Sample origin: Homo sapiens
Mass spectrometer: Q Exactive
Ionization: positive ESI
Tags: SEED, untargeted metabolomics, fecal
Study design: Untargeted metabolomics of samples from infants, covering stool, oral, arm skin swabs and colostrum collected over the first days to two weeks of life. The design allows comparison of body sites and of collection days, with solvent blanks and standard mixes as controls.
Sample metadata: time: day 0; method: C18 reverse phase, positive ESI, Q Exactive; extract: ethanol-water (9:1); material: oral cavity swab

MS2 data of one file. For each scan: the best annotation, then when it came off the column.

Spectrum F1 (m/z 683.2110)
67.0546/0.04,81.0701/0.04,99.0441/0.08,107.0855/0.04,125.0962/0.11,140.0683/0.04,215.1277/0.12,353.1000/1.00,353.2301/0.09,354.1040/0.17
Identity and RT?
Ion C36H36NaO12+, likely [2M+Na]+ of C18H18O6; structure open. Likely class: Benzene and substituted derivatives. Another ion of the same compound would help confirm this. (p = 0.92). Observed at 201 s.
Peak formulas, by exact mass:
- m/z 67.0546 C5H7+
- m/z 81.0701 C6H9+
- m/z 99.0441 C5H7O2+
- m/z 107.0855 C8H11+
- m/z 125.0962 C8H13O+
- m/z 215.1277 C11H19O4+

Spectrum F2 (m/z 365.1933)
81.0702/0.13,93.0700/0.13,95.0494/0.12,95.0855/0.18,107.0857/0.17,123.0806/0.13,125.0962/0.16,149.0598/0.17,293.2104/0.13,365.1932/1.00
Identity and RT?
Ion C18H30NaO6+, likely [M+Na]+ of C18H30O6; structure open. (p = 0.96). Observed at 182 s.
Peak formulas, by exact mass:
- m/z 81.0702 C6H9+
- m/z 93.0700 C7H9+
- m/z 95.0494 C6H7O+
- m/z 95.0855 C7H11+
- m/z 107.0857 C8H11+
- m/z 123.0806 C8H11O+
- m/z 125.0962 C8H13O+
- m/z 149.0598 C9H9O2+
- m/z 365.1932 C18H30NaO6+ (precursor)

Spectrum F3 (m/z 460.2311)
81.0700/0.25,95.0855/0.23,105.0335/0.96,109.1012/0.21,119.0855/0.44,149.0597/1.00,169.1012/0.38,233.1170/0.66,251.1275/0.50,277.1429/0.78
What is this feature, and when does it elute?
Ion C25H34NO7+, likely [M+NH4]+ of C25H30O7; structure open. Likely class: Benzene and substituted derivatives. (p = 0.94). Observed at 242 s.
Peak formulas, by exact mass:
- m/z 81.0700 C6H9+
- m/z 95.0855 C7H11+
- m/z 105.0335 C7H5O+
- m/z 109.1012 C8H13+
- m/z 119.0855 C9H11+
- m/z 149.0597 C9H9O2+
- m/z 169.1012 C13H13+
- m/z 233.1170 C14H17O3+
- m/z 251.1275 C14H19O4+
- m/z 277.1429 C16H21O4+

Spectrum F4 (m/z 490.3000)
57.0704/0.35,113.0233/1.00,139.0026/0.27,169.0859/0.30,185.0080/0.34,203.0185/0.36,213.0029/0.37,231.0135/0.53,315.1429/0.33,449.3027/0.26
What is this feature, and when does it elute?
Ion C24H44NO9+, likely [M+NH4]+ of C24H40O9; structure open. Likely class: Carboxylic acids and derivatives. (p = 0.97). Observed at 302 s.
Peak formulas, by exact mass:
- m/z 57.0704 C4H9+
- m/z 113.0233 C5H5O3+
- m/z 169.0859 C9H13O3+
- m/z 185.0080 C7H5O6+
- m/z 203.0185 C7H7O7+
- m/z 213.0029 C8H5O7+
- m/z 231.0135 C8H7O8+
- m/z 315.1429 C15H23O7+

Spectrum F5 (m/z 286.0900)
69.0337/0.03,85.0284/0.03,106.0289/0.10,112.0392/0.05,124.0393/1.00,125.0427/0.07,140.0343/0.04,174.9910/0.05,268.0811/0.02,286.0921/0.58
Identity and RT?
The ion is C12H16NO7+. (p = 1.00). Observed at 25 s.
Structure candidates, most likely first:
- 0.25 Buchananine, O=C(OCC1OC(O)C(O)C(O)C1O)c1cccnc1 as [M+H]+
- 0.06 O=CC(O)C(O)C(O)C(O)COC(=O)c1ccncc1 as [M+H]+
- 0.05 O=CC(O)C(O)C(O)C(O)COC(=O)c1cccnc1 as [M+H]+
- 0.03 N-Glucosylnicotinate, O=C(O)c1ccc[n+](C2OC(CO)C(O)C(O)C2O)c1 as [M]+
- 0.61 none of these
Peak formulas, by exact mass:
- m/z 106.0289 C6H4NO+
- m/z 112.0392 C5H6NO2+
- m/z 124.0393 C6H6NO2+
- m/z 140.0343 C6H6NO3+
- m/z 286.0921 C12H16NO7+ (precursor)

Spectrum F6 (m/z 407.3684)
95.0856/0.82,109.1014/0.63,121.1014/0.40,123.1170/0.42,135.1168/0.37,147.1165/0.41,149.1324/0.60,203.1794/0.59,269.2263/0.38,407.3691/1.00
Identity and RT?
The ion is C30H47+. (p = 0.97). Observed at 343 s.
Peak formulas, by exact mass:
- m/z 95.0856 C7H11+
- m/z 109.1014 C8H13+
- m/z 121.1014 C9H13+
- m/z 123.1170 C9H15+
- m/z 135.1168 C10H15+
- m/z 147.1165 C11H15+
- m/z 149.1324 C11H17+
- m/z 203.1794 C15H23+
- m/z 269.2263 C20H29+
- m/z 407.3691 C30H47+ (precursor)

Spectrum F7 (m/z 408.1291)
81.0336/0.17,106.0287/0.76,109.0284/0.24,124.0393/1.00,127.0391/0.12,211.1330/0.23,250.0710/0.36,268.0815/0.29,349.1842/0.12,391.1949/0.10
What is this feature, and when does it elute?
Ion C19H22NO9+, likely [M+H]+ of C19H21NO9; structure open. Likely class: Organooxygen compounds. (p = 0.95). Observed at 112 s.
Structure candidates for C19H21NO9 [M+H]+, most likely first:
- 0.10 COc1cc(O)ccc1OC1OC(COC(=O)c2cccnc2)C(O)C(O)C1O (in silico)
- 0.04 COc1cc(OC2OC(COC(=O)c3cccnc3)C(O)C(O)C2O)ccc1O (in silico)
- 0.86 none of these
Peak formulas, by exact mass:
- m/z 81.0336 C5H5O+
- m/z 106.0287 C6H4NO+
- m/z 109.0284 C6H5O2+
- m/z 124.0393 C6H6NO2+
- m/z 127.0391 C6H7O3+
- m/z 250.0710 C12H12NO5+
- m/z 268.0815 C12H14NO6+

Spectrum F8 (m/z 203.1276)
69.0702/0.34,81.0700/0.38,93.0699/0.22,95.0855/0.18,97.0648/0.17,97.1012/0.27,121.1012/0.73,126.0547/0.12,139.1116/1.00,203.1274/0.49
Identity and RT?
C10H18O4, [M+H]+: Sebacic acid or an isomer (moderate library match). O=C(O)CCCCCCCCC(=O)O In shorthand, FA 10:1;O2. Class: Fatty Acyls. Observed at 156 s.
Peak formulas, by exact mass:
- m/z 69.0702 C5H9+
- m/z 81.0700 C6H9+
- m/z 93.0699 C7H9+
- m/z 95.0855 C7H11+
- m/z 97.0648 C6H9O+
- m/z 97.1012 C7H13+
- m/z 121.1012 C9H13+ (loss of CH6O4)
- m/z 139.1116 C9H15O+ (loss of CH2O2 + H2O)
- m/z 203.1274 C10H19O4+ (precursor)
